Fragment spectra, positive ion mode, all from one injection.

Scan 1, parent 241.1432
227.1276 (1.00)[C12H19O4+] 163.1116 (0.56)[C11H15O+] 135.1169 (0.39)[C10H15+] 145.1012 (0.19)[C11H13+] 95.0859 (0.19)[C7H11+] 228.1311 (0.15) 172.0966 (0.15) 181.1225 (0.14)[C11H17O2+] 107.0858 (0.14)[C8H11+] 93.0703 (0.11)[C7H9+] 87.0446 (0.11)[C4H7O2+] 121.1028 (0.11) 173.0998 (0.08) 164.1173 (0.08) 81.0705 (0.08)[C6H9+] 79.0548 (0.06)[C6H7+] 119.0873 (0.06) 227.1068 (0.06) 83.0870 (0.04) 107.0507 (0.04) 146.1065 (0.04) 209.1203 (0.04) 142.1607 (0.03) 158.0831 (0.03) 99.0455 (0.03) 125.0613 (0.03) 121.0663 (0.03) 97.0663 (0.03)
What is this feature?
Ion C13H21O4+, likely [M+H]+ of C13H20O4; structure open. Estimated probability 0.98. Retention time: 4.3 min.

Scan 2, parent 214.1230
214.1226 (1.00)[C14H16NO+ (precursor)] 108.0446 (0.10)[C6H6NO+] 109.0528 (0.09)[C6H7NO+•] 135.1170 (0.07) 120.0811 (0.07)[C8H10N+] 121.0891 (0.07)[C8H11N+•] 109.1014 (0.05)[C8H13+] 81.0712 (0.05) 93.0713 (0.04) 157.0282 (0.04) 95.0869 (0.04) 83.0868 (0.03) 107.0863 (0.02)[C8H11+] 151.1495 (0.02) 169.1604 (0.02) 79.0553 (0.02)[C6H7+] 84.9606 (0.01) 85.0655 (0.01)[C5H9O+] 111.0453 (0.01) 86.0613 (0.01) 87.0453 (0.01) 155.0724 (0.01)[C11H9N+•] 151.1126 (0.01) 125.0608 (0.01) 121.1025 (0.01) 83.0501 (0.01)[C5H7O+] 88.0769 (0.01)[C4H10NO+] 99.0818 (0.01)
Identity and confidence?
Ion C14H16NO+, likely [M+H]+ of C14H15NO; structure open. Likely class: Benzene and substituted derivatives. Estimated probability 0.95. Retention time: 4.7 min.

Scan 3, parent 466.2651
269.1745 (1.00)[C15H25O4+] 270.1779 (0.21) 149.1324 (0.18)[C11H17+] 81.0705 (0.12)[C6H9+] 195.1380 (0.09)[C12H19O2+] 93.0704 (0.08)[C7H9+] 159.1167 (0.07)[C12H15+] 107.0858 (0.06)[C8H11+] 121.1013 (0.05)[C9H13+] 269.1472 (0.05) 177.1271 (0.05)[C12H17O+] 95.0869 (0.03) 135.1168 (0.03) 150.1360 (0.02) 79.0548 (0.02) 97.0652 (0.02) 111.0819 (0.02) 131.0858 (0.02) 83.0862 (0.02) 133.1013 (0.02) 196.1413 (0.02) 271.1810 (0.02) 91.0557 (0.02) 117.0700 (0.02) 99.0818 (0.01) 85.0297 (0.01) 431.2358 (0.01)
Annotation?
Ion C21H40NO10+, likely [M+NH4]+ of C21H36O10; structure open. Estimated probability 0.97. Retention time: 3.3 min.

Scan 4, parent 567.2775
567.2773 (1.00)[C27H44NaO11+ (precursor)] 549.2668 (0.43)[C27H42NaO10+] 550.2701 (0.17) 469.2040 (0.12)[C21H34NaO10+] 405.2241 (0.04) 331.1011 (0.04)[C12H20NaO9+] 259.0784 (0.04) 470.2071 (0.03) 387.2202 (0.03) 455.1877 (0.03) 551.2721 (0.03) 203.0556 (0.02)[C8H11O6+] 549.1871 (0.02) 373.1539 (0.02) 387.1682 (0.02) 185.0444 (0.01) 331.1912 (0.01) 456.1970 (0.01) 184.0753 (0.01) 539.2909 (0.01) 413.1843 (0.01) 550.1921 (0.01) 388.2205 (0.01) 313.1833 (0.01) 332.1085 (0.01) 406.2310 (0.01)
Annotation?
Ion C27H44NaO11+, likely [M+Na]+ of C27H44O11; structure open. Estimated probability 0.96. Retention time: 4.3 min.

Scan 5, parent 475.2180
209.1535 (1.00)[C13H21O2+] 149.0962 (0.62)[C10H13O+] 125.0962 (0.36)[C8H13O+] 191.1430 (0.30)[C13H19O+] 210.1578 (0.13) 153.0909 (0.10)[C9H13O2+] 173.1328 (0.10)[C13H17+] 151.1137 (0.10) 163.1501 (0.09) 121.1029 (0.08) 149.1346 (0.06) 192.1496 (0.06) 227.1668 (0.06) 109.1028 (0.06) 150.1014 (0.06) 107.0872 (0.06) 99.0816 (0.05)[C6H11O+] 135.0814 (0.03) 97.0295 (0.03) 85.0298 (0.03) 95.0866 (0.03) 127.0405 (0.02) 133.1025 (0.02) 378.0240 (0.02) 91.9274 (0.02) 165.0565 (0.02) 126.1002 (0.02) 111.0819 (0.02)
What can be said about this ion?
Composition C22H35O11+; not identified further. Estimated probability 0.98. Retention time: 2.4 min.

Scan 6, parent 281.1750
79.0549 (1.00)[C6H7+] 93.0704 (0.95)[C7H9+] 281.1743 (0.76)[C16H25O4+ (precursor)] 147.1168 (0.72)[C11H15+] 91.0547 (0.69)[C7H7+] 81.0705 (0.64)[C6H9+] 171.1168 (0.60)[C13H15+] 105.0702 (0.58)[C8H9+] 119.0857 (0.51)[C9H11+] 95.0860 (0.48)[C7H11+] 95.0497 (0.35)[C6H7O+] 107.0859 (0.31)[C8H11+] 83.0497 (0.30) 161.1326 (0.26)[C12H17+] 133.1013 (0.22)[C10H13+] 129.0701 (0.21)[C10H9+] 145.1011 (0.17)[C11H13+] 189.1275 (0.17)[C13H17O+] 123.0808 (0.16)[C8H11O+] 143.0871 (0.16) 207.1414 (0.15) 83.0869 (0.14) 109.0661 (0.14)[C7H9O+] 109.1027 (0.13) 148.1219 (0.12) 80.0589 (0.11) 161.0984 (0.10) 81.0348 (0.10)
Best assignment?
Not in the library, but it fragments like 3-methylidene-4-[(E)-3-methyl-4-(4-methyl-5-oxooxolan-2-yl)but-2-enyl]oxolan-2-one (C=C1C(=O)OCC1CC=C(C)CC1CC(C)C(=O)O1) offset by +16.0313 = +CH4. Likely C16H24O4, observed as [M+H]+. The formula is firmer than the structure. Retention time: 3.4 min.

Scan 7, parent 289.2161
289.2161 (1.00)[C19H29O2+ (precursor)] 133.1011 (0.64)[C10H13+] 172.0968 (0.62) 186.1124 (0.52) 119.0857 (0.47)[C9H11+] 105.0701 (0.46)[C8H9+] 147.1168 (0.40)[C11H15+] 227.1643 (0.37) 87.0445 (0.36)[C4H7O2+] 90.9771 (0.34) 91.0546 (0.27)[C7H7+] 145.1030 (0.23) 101.0601 (0.22)[C5H9O2+] 83.0861 (0.22)[C6H11+] 159.1170 (0.20)[C12H15+] 95.0859 (0.20)[C7H11+] 81.0705 (0.18)[C6H9+] 173.1324 (0.18)[C13H17+] 257.1892 (0.17) 107.0862 (0.16)[C8H11+] 79.0549 (0.15)[C6H7+] 93.0713 (0.14) 131.0871 (0.14) 171.1192 (0.11) 161.1349 (0.11) 239.1828 (0.11) 134.1066 (0.10) 109.1027 (0.09)
What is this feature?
Composition C19H29O2+; not identified further. Estimated probability 1.00. Retention time: 4.8 min.

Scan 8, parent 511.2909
275.2003 (1.00)[C18H27O2+] 259.2053 (0.99) 351.2531 (0.89)[C21H35O4+] 133.1012 (0.68)[C10H13+] 119.0858 (0.63)[C9H11+] 105.0703 (0.60)[C8H9+] 81.0705 (0.56)[C6H9+] 147.1167 (0.55)[C11H15+] 93.0703 (0.50)[C7H9+] 241.1944 (0.45) 161.1324 (0.42)[C12H17+] 121.1016 (0.40)[C9H13+] 349.2380 (0.39)[C21H33O4+] 95.0860 (0.38)[C7H11+] 91.0548 (0.37)[C7H7+] 145.1029 (0.37) 79.0548 (0.33)[C6H7+] 131.0872 (0.33) 159.1165 (0.32)[C12H15+] 135.1168 (0.32)[C10H15+] 107.0859 (0.30)[C8H11+] 149.1325 (0.30)[C11H17+] 97.0651 (0.26)[C6H9O+] 85.0298 (0.25) 97.0289 (0.24)[C5H5O2+] 175.1508 (0.22) 171.1192 (0.22) 173.1347 (0.22)
What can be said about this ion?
Composition C27H43O9+; not identified further. Estimated probability 0.93. Retention time: 4.4 min.

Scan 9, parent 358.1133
178.0499 (1.00)[C9H8NO3+] 150.0550 (0.20)[C8H8NO2+] 179.0532 (0.13) 196.0604 (0.08)[C9H10NO4+] 163.0394 (0.02) 151.0586 (0.02) 85.0289 (0.02) 197.1197 (0.01) 166.0522 (0.01)
Which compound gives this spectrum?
Composition C15H20NO9+; not identified further. Estimated probability 1.00. Retention time: 1.9 min.

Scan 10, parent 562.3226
253.1433 (1.00)[C14H21O4+] 365.2316 (0.73) 133.1013 (0.66)[C10H13+] 151.1117 (0.38)[C10H15O+] 109.1015 (0.27)[C8H13+] 366.2350 (0.23) 254.1465 (0.23) 107.0859 (0.19)[C8H11+] 81.0705 (0.18)[C6H9+] 273.1844 (0.17) 91.0546 (0.17)[C7H7+] 291.1951 (0.16) 93.0713 (0.13) 271.1540 (0.13)[C14H23O5+] 105.0705 (0.11)[C8H9+] 135.0820 (0.09) 169.1246 (0.09) 95.0869 (0.09) 79.0555 (0.08) 149.0979 (0.08) 161.0981 (0.07) 121.1027 (0.07) 131.0871 (0.06) 95.0505 (0.06) 347.2265 (0.06) 134.1059 (0.06) 145.1030 (0.06) 119.0863 (0.05)[C9H11+]
What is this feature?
Ion C27H48NO11+, likely [M+NH4]+ of C27H44O11; structure open. Estimated probability 0.93. Retention time: 4.3 min.

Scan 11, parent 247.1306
247.1304 (1.00)[C13H20NaO3+ (precursor)] 87.0446 (0.35)[C4H7O2+] 101.0601 (0.18)[C5H9O2+] 124.0871 (0.17) 172.0971 (0.13) 186.1150 (0.09) 93.0711 (0.03)[C7H9+] 158.0828 (0.03) 173.1025 (0.02) 88.0485 (0.02) 119.0871 (0.02) 187.1165 (0.02) 86.0612 (0.02) 111.0456 (0.02) 81.0710 (0.02)[C6H9+] 121.1026 (0.02)
Which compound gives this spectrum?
Composition C13H20NaO3+; not identified further. Another ion of the same compound would help confirm this. Estimated probability 0.94. Retention time: 4.3 min.

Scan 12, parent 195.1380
81.0704 (1.00)[C6H9+] 93.0703 (0.74)[C7H9+] 107.0858 (0.38)[C8H11+] 149.1325 (0.36)[C11H17+] 79.0548 (0.32)[C6H7+] 95.0859 (0.32)[C7H11+] 135.1168 (0.30)[C10H15+] 159.1168 (0.25)[C12H15+] 135.0441 (0.25) 121.1014 (0.20)[C9H13+] 91.0547 (0.18)[C7H7+] 83.0861 (0.17)[C6H11+] 97.0663 (0.17) 177.1273 (0.16)[C12H17O+] 195.1408 (0.16)[C12H19O2+ (precursor)] 131.0855 (0.16)[C10H11+] 133.1011 (0.13)[C10H13+] 117.0700 (0.13)[C9H9+] 83.0497 (0.11)[C5H7O+] 178.0523 (0.11) 113.9639 (0.11) 111.0808 (0.09)[C7H11O+] 131.9742 (0.08) 95.0496 (0.08)[C6H7O+] 109.1015 (0.08)[C8H13+] 82.0737 (0.07) 105.0714 (0.07) 136.0490 (0.07)
Identity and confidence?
Composition C12H19O2+; not identified further. Estimated probability 1.00. Retention time: 4.2 min.

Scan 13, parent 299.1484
135.0806 (1.00)[C9H11O+] 107.0859 (0.67)[C8H11+] 129.0546 (0.52)[C6H9O3+] 83.0861 (0.50)[C6H11+] 113.0600 (0.37)[C6H9O2+] 111.0443 (0.30)[C6H7O2+] 127.0407 (0.30) 147.0670 (0.25) 85.0290 (0.25)[C4H5O2+] 83.0497 (0.23)[C5H7O+] 165.0782 (0.21) 87.0454 (0.15) 81.0713 (0.14) 281.2157 (0.13) 109.1023 (0.13)[C8H13+] 95.0866 (0.12)[C7H11+] 263.2035 (0.08) 123.1184 (0.07) 135.1185 (0.07) 119.0869 (0.06) 136.0854 (0.06) 103.0403 (0.06) 121.1026 (0.05) 133.1026 (0.05) 105.0712 (0.05) 97.1028 (0.05) 223.1152 (0.05) 89.0608 (0.05)[C4H9O2+]
Best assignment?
Ion C15H23O6+, likely [M+H]+ of C15H22O6; structure open. Estimated probability 0.92. Retention time: 4.9 min.
Ranked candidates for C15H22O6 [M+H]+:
Cc1ccc(C2OCC(O)C(C(O)C(O)CO)O2)cc1C, p=0.11
Cc1ccc(C2OC(CO)C(O)C(C(O)CO)O2)cc1C, p=0.08
Cc1ccc(C2OCC(O)C(C(O)C(O)CO)O2)c(C)c1, p=0.06
other, p=0.75

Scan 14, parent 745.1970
377.0843 (1.00)[C16H18NaO9+] 391.1000 (0.31)[C17H20NaO9+] 194.0448 (0.30) 177.0546 (0.24)[C10H9O3+] 231.0109 (0.24)[C6H8NaO8+] 166.0498 (0.22) 163.0390 (0.20)[C9H7O3+] 378.0867 (0.18) 215.0523 (0.13)[C7H12NaO6+] 212.0551 (0.12) 178.0523 (0.11) 392.1033 (0.10) 199.0368 (0.08)[C10H8NaO3+] 169.0262 (0.07)[C9H6NaO2+] 145.0287 (0.07)[C9H5O2+] 197.0453 (0.06)[C9H9O5+] 196.0635 (0.05) 377.0415 (0.04) 377.0157 (0.04) 185.0223 (0.03) 393.0443 (0.03) 147.0450 (0.03) 230.9901 (0.02) 208.0632 (0.02) 359.0770 (0.02) 164.0435 (0.02) 197.0288 (0.01) 379.0953 (0.01)
What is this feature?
Ion C33H38NaO18+, likely [M+Na]+ of C33H38O18; structure open. Likely class: Organooxygen compounds. Estimated probability 0.92. Retention time: 1.8 min.

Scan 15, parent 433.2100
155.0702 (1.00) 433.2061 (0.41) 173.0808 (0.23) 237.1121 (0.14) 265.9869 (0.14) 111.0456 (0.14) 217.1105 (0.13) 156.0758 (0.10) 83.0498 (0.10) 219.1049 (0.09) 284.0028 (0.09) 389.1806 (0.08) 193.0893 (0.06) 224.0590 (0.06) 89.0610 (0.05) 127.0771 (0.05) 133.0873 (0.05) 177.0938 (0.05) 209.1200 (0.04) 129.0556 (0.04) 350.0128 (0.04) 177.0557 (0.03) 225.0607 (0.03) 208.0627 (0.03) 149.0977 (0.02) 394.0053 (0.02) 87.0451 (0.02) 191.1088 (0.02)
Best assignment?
Unknown. Retention time: 2.1 min.

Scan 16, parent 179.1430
179.1428 (1.00)[C12H19O+ (precursor)] 161.1325 (0.69)[C12H17+] 95.0860 (0.36)[C7H11+] 81.0705 (0.31)[C6H9+] 135.1169 (0.29)[C10H15+] 119.0857 (0.24)[C9H11+] 133.1013 (0.21)[C10H13+] 93.0704 (0.19)[C7H9+] 163.1139 (0.16) 107.0858 (0.15)[C8H11+] 91.0558 (0.14) 105.0703 (0.13)[C8H9+] 162.1381 (0.13) 121.1015 (0.12)[C9H13+] 119.0494 (0.12) 111.9700 (0.10) 125.0613 (0.09) 79.0549 (0.08)[C6H7+] 97.0662 (0.07) 129.9805 (0.07) 163.0411 (0.07) 121.0664 (0.06) 83.0504 (0.06) 123.0821 (0.05) 150.0571 (0.05) 96.0901 (0.04) 137.0972 (0.02) 155.9769 (0.02)
Identity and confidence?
Composition C12H19O+; not identified further. Estimated probability 1.00. Retention time: 3.8 min.
Ranked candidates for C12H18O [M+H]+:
2-(cyclohexen-1-yl)cyclohexan-1-one, O=C1CCCCC1C1=CCCCC1, p=0.11
other, p=0.89

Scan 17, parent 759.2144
391.0997 (1.00)[C17H20NaO9+] 177.0545 (0.48)[C10H9O3+] 392.1035 (0.22) 199.0367 (0.20)[C10H8NaO3+] 194.0448 (0.19) 215.0524 (0.19)[C7H12NaO6+] 231.0111 (0.15)[C6H8NaO8+] 166.0499 (0.14) 212.0554 (0.13) 163.0390 (0.12)[C9H7O3+] 145.0284 (0.11)[C9H5O2+] 197.0452 (0.07)[C9H9O5+] 393.0505 (0.07)[C8H18NaO16+] 178.0522 (0.05) 373.0961 (0.04)[C10H22NaO13+] 196.0632 (0.04) 391.0515 (0.04) 208.0642 (0.03) 224.0591 (0.03) 391.0308 (0.03) 393.1085 (0.02) 178.0643 (0.02) 216.0584 (0.01) 179.0334 (0.01) 185.0226 (0.01) 200.0429 (0.01)
Which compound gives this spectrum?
Composition C34H40NaO18+; not identified further. Estimated probability 0.97. Retention time: 1.8 min.

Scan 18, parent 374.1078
166.0499 (1.00)[C8H8NO3+] 194.0447 (0.99)[C9H8NO4+] 178.0497 (0.69)[C9H8NO3+] 196.0606 (0.14)[C9H10NO4+] 195.0483 (0.13) 212.0552 (0.10)[C9H10NO5+] 167.0533 (0.09) 110.0604 (0.09)[C6H8NO+] 163.0390 (0.08)[C9H7O3+] 150.0550 (0.08)[C8H8NO2+] 138.0550 (0.07)[C7H8NO2+] 147.0439 (0.06)[C9H7O2+] 95.0496 (0.06)[C6H7O+] 123.0441 (0.05)[C7H7O2+] 122.0603 (0.05)[C7H8NO+] 148.0473 (0.05) 177.0549 (0.04) 85.0289 (0.04) 179.0531 (0.04) 149.0474 (0.02) 145.0283 (0.02) 151.0262 (0.02) 97.0289 (0.02) 127.0392 (0.02) 145.0493 (0.01) 213.0573 (0.01) 141.0544 (0.01)
What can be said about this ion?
Composition C15H20NO10+; not identified further. Estimated probability 1.00. Retention time: 1.8 min.

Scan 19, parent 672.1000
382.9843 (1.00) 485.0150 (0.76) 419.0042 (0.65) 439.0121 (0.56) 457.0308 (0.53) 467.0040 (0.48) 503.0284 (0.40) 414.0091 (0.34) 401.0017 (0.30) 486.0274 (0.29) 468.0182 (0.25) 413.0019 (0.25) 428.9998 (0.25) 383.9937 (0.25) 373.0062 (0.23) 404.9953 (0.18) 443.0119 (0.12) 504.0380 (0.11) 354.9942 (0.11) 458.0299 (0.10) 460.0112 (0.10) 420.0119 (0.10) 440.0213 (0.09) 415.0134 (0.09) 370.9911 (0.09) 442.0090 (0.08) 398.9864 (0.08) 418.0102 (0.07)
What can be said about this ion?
Unassigned. Retention time: 3.0 min.

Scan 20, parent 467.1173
137.0233 (1.00)[C7H5O3+] 279.0498 (0.49)[C13H11O7+] 179.0338 (0.27)[C9H7O4+] 153.0183 (0.22)[C7H5O4+] 219.0288 (0.17)[C11H7O5+] 413.0857 (0.13) 261.0397 (0.13)[C13H9O6+] 235.0603 (0.12)[C12H11O5+] 329.0659 (0.11)[C17H13O7+] 177.0186 (0.09)[C9H5O4+] 138.0269 (0.09) 253.0750 (0.08) 280.0579 (0.08) 431.0964 (0.07) 127.0407 (0.07) 299.0606 (0.06)[C9H15O11+] 305.0706 (0.06) 233.0480 (0.05) 193.0523 (0.05) 85.0298 (0.05) 414.0954 (0.05) 165.0211 (0.04) 184.0757 (0.04) 183.0319 (0.04) 151.0399 (0.03) 207.0317 (0.02) 311.0596 (0.02) 180.0395 (0.02)
Which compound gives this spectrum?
Ion C21H23O12+, likely [M+H]+ of C21H22O12; structure open. Estimated probability 0.99. Retention time: 2.3 min.

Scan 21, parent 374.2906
241.1796 (1.00)[C14H25O3+] 173.1174 (0.99)[C9H17O3+] 107.0858 (0.79)[C8H11+] 159.1167 (0.77)[C12H15+] 275.2004 (0.74)[C18H27O2+] 177.1275 (0.71)[C12H17O+] 81.0705 (0.61)[C6H9+] 125.0963 (0.53)[C8H13O+] 187.1329 (0.53)[C10H19O3+] 93.0704 (0.49)[C7H9+] 95.0861 (0.47)[C7H11+] 109.1015 (0.44)[C8H13+] 203.1277 (0.42)[C10H19O4+] 135.1169 (0.38)[C10H15+] 133.1013 (0.37)[C10H13+] 289.2155 (0.33) 149.1325 (0.32)[C11H17+] 155.1066 (0.31)[C9H15O2+] 79.0548 (0.30)[C6H7+] 121.1013 (0.30)[C9H13+] 97.1015 (0.28)[C7H13+] 209.1537 (0.28) 145.1012 (0.24)[C11H13+] 97.0652 (0.23)[C6H9O+] 321.2410 (0.23) 119.0858 (0.23)[C9H11+] 257.1897 (0.22)[C18H25O+] 105.0703 (0.20)[C8H9+]
Which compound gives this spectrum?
Ion C20H40NO5+, likely [M+NH4]+ of C20H36O5; structure open. Estimated probability 0.93. Retention time: 4.9 min.

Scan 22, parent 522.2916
135.1169 (1.00)[C10H15+] 203.1794 (0.81)[C15H23+] 119.0857 (0.67)[C9H11+] 221.1898 (0.64)[C15H25O+] 81.0705 (0.42)[C6H9+] 133.1012 (0.42)[C10H13+] 109.1015 (0.34)[C8H13+] 127.1118 (0.33)[C8H15O+] 147.1188 (0.29) 107.0859 (0.28)[C8H11+] 105.0702 (0.26)[C8H9+] 95.0860 (0.26)[C7H11+] 123.1170 (0.23)[C9H15+] 161.1325 (0.19)[C12H17+] 105.0186 (0.18)[C3H5O4+] 93.0704 (0.17)[C7H9+] 204.1829 (0.15) 85.0291 (0.13)[C4H5O2+] 143.1068 (0.13)[C8H15O2+] 222.1964 (0.11) 153.1297 (0.10) 149.1327 (0.10)[C11H17+] 136.1219 (0.09) 127.0407 (0.08) 163.1503 (0.08) 121.1028 (0.08) 120.0904 (0.08) 137.1342 (0.08)
Annotation?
Ion C24H44NO11+, likely [M+NH4]+ of C24H40O11; structure open. Estimated probability 0.95. Retention time: 3.1 min.

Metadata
Species: Zea mays
Instrument: Q-Exactive
This injection: health: healthy; method: Q-Exactive LC-MS/MS
Project: 3D-Maize I
Repository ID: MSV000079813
